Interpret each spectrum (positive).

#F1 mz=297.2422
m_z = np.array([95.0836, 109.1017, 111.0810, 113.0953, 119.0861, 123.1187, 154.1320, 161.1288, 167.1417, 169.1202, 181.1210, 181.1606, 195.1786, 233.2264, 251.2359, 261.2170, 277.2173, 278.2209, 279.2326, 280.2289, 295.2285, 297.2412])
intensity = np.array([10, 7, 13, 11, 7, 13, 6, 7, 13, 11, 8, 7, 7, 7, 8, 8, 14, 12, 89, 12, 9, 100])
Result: The ion is C18H33O3+. Confidence 1.00. Observed at 6.3 min.
Annotated peaks: m/z 109.1017 C8H13+ loss of C10H20O3 | m/z 111.0810 C7H11O+ loss of C11H22O2 | m/z 113.0953 C7H13O+ loss of C11H20O2 | m/z 119.0861 C9H11+ loss of C9H22O3 | m/z 167.1417 C11H19O+ loss of C7H14O2 | m/z 181.1210 C11H17O2+ loss of C7H16O | m/z 233.2264 C17H29+ loss of CH2O2 + H2O | m/z 251.2359 C17H31O+ loss of CH2O2 | m/z 279.2326 C18H31O2+ loss of H2O | m/z 297.2412 C18H33O3+ precursor

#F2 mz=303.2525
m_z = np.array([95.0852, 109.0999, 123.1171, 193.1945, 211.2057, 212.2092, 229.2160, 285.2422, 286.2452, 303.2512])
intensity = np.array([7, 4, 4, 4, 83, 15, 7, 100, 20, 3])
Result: MG 14:0, C17H34O4, [M+H]+ (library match). The spectrum gives chain length, not branching or attachment site. Observed at 6.6 min.
Annotated peaks: m/z 95.0852 C7H11+ | m/z 109.0999 C8H13+ loss of C9H22O4 | m/z 123.1171 C9H15+ loss of C8H20O4 | m/z 193.1945 C14H25+ loss of C3H10O4 | m/z 211.2057 C14H27O+ loss of C3H8O3 | m/z 229.2160 C14H29O2+ loss of C3H6O2 | m/z 285.2422 C17H33O3+ loss of H2O | m/z 303.2512 C17H35O4+ precursor

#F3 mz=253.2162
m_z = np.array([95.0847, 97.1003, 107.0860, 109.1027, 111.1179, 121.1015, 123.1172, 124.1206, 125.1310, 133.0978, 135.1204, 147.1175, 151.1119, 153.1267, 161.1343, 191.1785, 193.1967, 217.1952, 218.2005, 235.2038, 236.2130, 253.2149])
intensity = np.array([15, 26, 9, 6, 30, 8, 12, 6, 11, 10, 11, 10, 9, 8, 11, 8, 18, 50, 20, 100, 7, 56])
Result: The ion is C16H29O2+. Confidence 0.99. Observed at 6.8 min.
Annotated peaks: m/z 95.0847 C7H11+ loss of C9H18O2 | m/z 97.1003 C7H13+ loss of C9H16O2 | m/z 107.0860 C8H11+ loss of C8H18O2 | m/z 111.1179 C8H15+ loss of C8H14O2 | m/z 121.1015 C9H13+ loss of C7H16O2 | m/z 123.1172 C9H15+ loss of C7H14O2 | m/z 125.1310 C9H17+ loss of C7H12O2 | m/z 151.1119 C10H15O+ loss of C6H14O | m/z 153.1267 C10H17O+ loss of C6H12O | m/z 191.1785 C14H23+ loss of C2H6O2 | m/z 217.1952 C16H25+ loss of 2 H2O | m/z 235.2038 C16H27O+ loss of H2O | m/z 253.2149 C16H29O2+ precursor

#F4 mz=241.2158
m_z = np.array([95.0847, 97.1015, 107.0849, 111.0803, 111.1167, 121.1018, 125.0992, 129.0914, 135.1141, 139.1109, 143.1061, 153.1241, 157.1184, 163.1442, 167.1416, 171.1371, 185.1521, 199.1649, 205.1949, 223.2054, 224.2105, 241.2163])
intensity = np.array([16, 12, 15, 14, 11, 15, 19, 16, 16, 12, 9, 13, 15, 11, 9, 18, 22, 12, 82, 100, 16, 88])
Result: Likely formula C15H28O2 ([M+H]+, ion C15H29O2+). Confidence 0.93. Observed at 6.8 min.
Annotated peaks: m/z 95.0847 C7H11+ loss of C8H18O2 | m/z 97.1015 C7H13+ loss of C8H16O2 | m/z 107.0849 C8H11+ loss of C7H18O2 | m/z 111.0803 C7H11O+ loss of C8H18O | m/z 111.1167 C8H15+ loss of C7H14O2 | m/z 121.1018 C9H13+ loss of C6H16O2 | m/z 129.0914 C7H13O2+ loss of C8H16 | m/z 139.1109 C9H15O+ loss of C6H14O | m/z 143.1061 C8H15O2+ loss of C7H14 | m/z 167.1416 C11H19O+ loss of C4H10O | m/z 171.1371 C10H19O2+ loss of C5H10 | m/z 185.1521 C11H21O2+ loss of C4H8 | m/z 205.1949 C15H25+ loss of 2 H2O | m/z 223.2054 C15H27O+ loss of H2O | m/z 241.2163 C15H29O2+ precursor

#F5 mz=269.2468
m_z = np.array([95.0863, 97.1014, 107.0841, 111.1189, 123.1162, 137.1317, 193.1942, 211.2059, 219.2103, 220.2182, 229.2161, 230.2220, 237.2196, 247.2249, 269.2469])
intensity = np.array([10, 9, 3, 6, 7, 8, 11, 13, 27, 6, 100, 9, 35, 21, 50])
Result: The ion is C17H33O2+. Confidence 0.93. Observed at 6.9 min.
Annotated peaks: m/z 95.0863 C7H11+ loss of C10H22O2 | m/z 97.1014 C7H13+ loss of C10H20O2 | m/z 123.1162 C9H15+ loss of C8H18O2 | m/z 137.1317 C10H17+ loss of C7H16O2 | m/z 193.1942 C14H25+ loss of C3H8O2 | m/z 211.2059 C14H27O+ loss of C3H6O | m/z 219.2103 C16H27+ loss of CH6O2 | m/z 229.2161 C14H29O2+ loss of C3H4 | m/z 237.2196 C16H29O+ loss of CH4O | m/z 269.2469 C17H33O2+ precursor

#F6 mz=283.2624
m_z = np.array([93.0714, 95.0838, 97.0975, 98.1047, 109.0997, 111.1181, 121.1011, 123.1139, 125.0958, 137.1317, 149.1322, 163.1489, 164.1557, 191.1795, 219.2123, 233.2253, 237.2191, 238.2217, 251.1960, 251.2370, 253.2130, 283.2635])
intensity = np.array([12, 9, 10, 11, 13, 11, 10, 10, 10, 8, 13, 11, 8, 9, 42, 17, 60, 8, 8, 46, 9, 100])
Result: The ion is C18H35O2+. Class: Fatty Acyls. Confidence 0.99. Observed at 7.0 min.
Annotated peaks: m/z 109.0997 C8H13+ loss of C10H22O2 | m/z 121.1011 C9H13+ loss of C9H22O2 | m/z 125.0958 C8H13O+ loss of C10H22O | m/z 137.1317 C10H17+ loss of C8H18O2 | m/z 149.1322 C11H17+ loss of C7H18O2 | m/z 233.2253 C17H29+ loss of CH6O2 | m/z 237.2191 C16H29O+ loss of C2H6O | m/z 251.2370 C17H31O+ loss of CH4O | m/z 283.2635 C18H35O2+ precursor

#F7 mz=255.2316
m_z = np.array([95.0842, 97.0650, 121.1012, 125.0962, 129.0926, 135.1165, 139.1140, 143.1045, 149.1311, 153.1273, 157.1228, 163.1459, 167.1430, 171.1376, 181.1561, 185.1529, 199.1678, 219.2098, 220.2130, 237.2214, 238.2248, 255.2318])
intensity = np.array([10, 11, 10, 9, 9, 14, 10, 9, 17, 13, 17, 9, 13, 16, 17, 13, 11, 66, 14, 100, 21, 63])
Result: The ion is C16H31O2+. Confidence 1.00. Observed at 7.1 min.
Annotated peaks: m/z 95.0842 C7H11+ loss of C9H20O2 | m/z 97.0650 C6H9O+ loss of C10H22O | m/z 121.1012 C9H13+ loss of C7H18O2 | m/z 125.0962 C8H13O+ loss of C8H18O | m/z 135.1165 C10H15+ loss of C6H16O2 | m/z 153.1273 C10H17O+ loss of C6H14O | m/z 157.1228 C9H17O2+ loss of C7H14 | m/z 167.1430 C11H19O+ loss of C5H12O | m/z 171.1376 C10H19O2+ loss of C6H12 | m/z 185.1529 C11H21O2+ loss of C5H10 | m/z 199.1678 C12H23O2+ loss of C4H8 | m/z 219.2098 C16H27+ loss of 2 H2O | m/z 237.2214 C16H29O+ loss of H2O | m/z 255.2318 C16H31O2+ precursor

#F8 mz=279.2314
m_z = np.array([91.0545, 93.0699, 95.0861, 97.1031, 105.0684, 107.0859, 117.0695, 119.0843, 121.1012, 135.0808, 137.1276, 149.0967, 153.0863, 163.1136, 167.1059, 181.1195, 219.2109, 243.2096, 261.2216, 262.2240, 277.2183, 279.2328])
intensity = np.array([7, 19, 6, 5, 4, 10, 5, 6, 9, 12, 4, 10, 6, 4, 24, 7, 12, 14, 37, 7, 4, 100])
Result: The ion is C18H31O2+. Confidence 1.00. Observed at 7.2 min.
Annotated peaks: m/z 91.0545 C7H7+ loss of C11H24O2 | m/z 93.0699 C7H9+ loss of C11H22O2 | m/z 95.0861 C7H11+ loss of C11H20O2 | m/z 105.0684 C8H9+ loss of C10H22O2 | m/z 107.0859 C8H11+ loss of C10H20O2 | m/z 117.0695 C9H9+ loss of C9H22O2 | m/z 119.0843 C9H11+ loss of C9H20O2 | m/z 121.1012 C9H13+ loss of C9H18O2 | m/z 135.0808 C9H11O+ loss of C9H20O | m/z 149.0967 C10H13O+ loss of C8H18O | m/z 167.1059 C10H15O2+ loss of C8H16 | m/z 219.2109 C16H27+ loss of C2H4O2 | m/z 243.2096 C18H27+ loss of 2 H2O | m/z 261.2216 C18H29O+ loss of H2O | m/z 279.2328 C18H31O2+ precursor

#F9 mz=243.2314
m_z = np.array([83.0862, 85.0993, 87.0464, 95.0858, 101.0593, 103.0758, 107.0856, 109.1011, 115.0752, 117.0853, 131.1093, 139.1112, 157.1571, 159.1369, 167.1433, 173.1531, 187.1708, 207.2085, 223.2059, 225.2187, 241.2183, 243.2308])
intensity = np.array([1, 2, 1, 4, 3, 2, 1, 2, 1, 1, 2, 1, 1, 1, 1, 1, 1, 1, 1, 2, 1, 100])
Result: Likely formula C15H30O2 ([M+H]+, ion C15H31O2+). Confidence 1.00. Observed at 7.3 min.
Structure candidates for C15H30O2 [M+H]+, most likely first: Pentadecanoic acid, CCCCCCCCCCCCCCC(=O)O: 16% | Methyl tetradecanoate, CCCCCCCCCCCCCC(=O)OC: 7% | 7,11-dimethyltridecanoic acid, CCC(C)CCCC(C)CCCCCC(=O)O: 5% | other: 72%
Annotated peaks: m/z 83.0862 C6H11+ loss of C9H20O2 | m/z 95.0858 C7H11+ loss of C8H20O2 | m/z 101.0593 C5H9O2+ loss of C10H22 | m/z 103.0758 C5H11O2+ loss of C10H20 | m/z 107.0856 C8H11+ loss of C7H20O2 | m/z 109.1011 C8H13+ loss of C7H18O2 | m/z 115.0752 C6H11O2+ loss of C9H20 | m/z 159.1369 C9H19O2+ loss of C6H12 | m/z 173.1531 C10H21O2+ loss of C5H10 | m/z 243.2308 C15H31O2+ precursor

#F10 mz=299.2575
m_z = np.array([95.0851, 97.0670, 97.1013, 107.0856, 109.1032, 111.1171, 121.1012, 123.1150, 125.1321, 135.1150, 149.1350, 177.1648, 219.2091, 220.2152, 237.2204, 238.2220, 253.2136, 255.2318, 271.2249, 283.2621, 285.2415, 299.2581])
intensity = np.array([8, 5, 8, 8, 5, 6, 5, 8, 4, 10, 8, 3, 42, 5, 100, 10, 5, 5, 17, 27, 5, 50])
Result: The ion is C18H35O3+. Confidence 1.00. Observed at 7.3 min.
Annotated peaks: m/z 95.0851 C7H11+ | m/z 97.1013 C7H13+ | m/z 107.0856 C8H11+ loss of C10H24O3 | m/z 111.1171 C8H15+ loss of C10H20O3 | m/z 121.1012 C9H13+ loss of C9H22O3 | m/z 219.2091 C16H27+ loss of C2H8O3 | m/z 237.2204 C16H29O+ loss of C2H6O2 | m/z 255.2318 C16H31O2+ loss of C2H4O | m/z 271.2249 C16H31O3+ loss of C2H4 | m/z 285.2415 C17H33O3+ loss of CH2 | m/z 299.2581 C18H35O3+ precursor

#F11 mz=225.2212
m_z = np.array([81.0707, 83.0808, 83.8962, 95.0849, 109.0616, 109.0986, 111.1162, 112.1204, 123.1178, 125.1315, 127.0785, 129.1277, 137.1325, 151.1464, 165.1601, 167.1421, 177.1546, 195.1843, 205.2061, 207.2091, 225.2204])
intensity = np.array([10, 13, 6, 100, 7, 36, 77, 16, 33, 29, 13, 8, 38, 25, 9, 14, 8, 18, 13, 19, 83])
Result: The ion is C15H29O+. Confidence 1.00. Observed at 7.3 min.
Annotated peaks: m/z 81.0707 C6H9+ loss of C9H20O | m/z 95.0849 C7H11+ loss of C8H18O | m/z 111.1162 C8H15+ loss of C7H14O | m/z 123.1178 C9H15+ loss of C6H14O | m/z 125.1315 C9H17+ loss of C6H12O | m/z 129.1277 C8H17O+ loss of C7H12 | m/z 137.1325 C10H17+ loss of C5H12O | m/z 167.1421 C11H19O+ loss of C4H10 | m/z 207.2091 C15H27+ loss of H2O | m/z 225.2204 C15H29O+ precursor

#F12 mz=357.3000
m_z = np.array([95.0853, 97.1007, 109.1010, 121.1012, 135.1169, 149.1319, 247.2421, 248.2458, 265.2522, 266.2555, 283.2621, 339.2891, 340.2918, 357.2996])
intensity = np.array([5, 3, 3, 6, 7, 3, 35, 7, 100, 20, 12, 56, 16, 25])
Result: [M+H]+ of C21H40O4. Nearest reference: MG 18:1; the fit is partial. Double-bond position and branching are not determined. Observed at 7.3 min.
Annotated peaks: m/z 95.0853 C7H11+ | m/z 97.1007 C7H13+ | m/z 109.1010 C8H13+ | m/z 121.1012 C9H13+ | m/z 135.1169 C10H15+ | m/z 149.1319 C11H17+ | m/z 247.2421 C18H31+ loss of C3H10O4 | m/z 265.2522 C18H33O+ loss of C3H8O3 | m/z 283.2621 C18H35O2+ loss of C3H6O2 | m/z 339.2891 C21H39O3+ loss of H2O | m/z 357.2996 C21H41O4+ precursor

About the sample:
Organism or sample type: Homo sapiens
Acquired on: maXis
Preparation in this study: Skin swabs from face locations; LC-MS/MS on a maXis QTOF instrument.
Time: day 1, 4 hours after first use
Treatment: Colgate facial cleanser
Material: facial skin swab
Study: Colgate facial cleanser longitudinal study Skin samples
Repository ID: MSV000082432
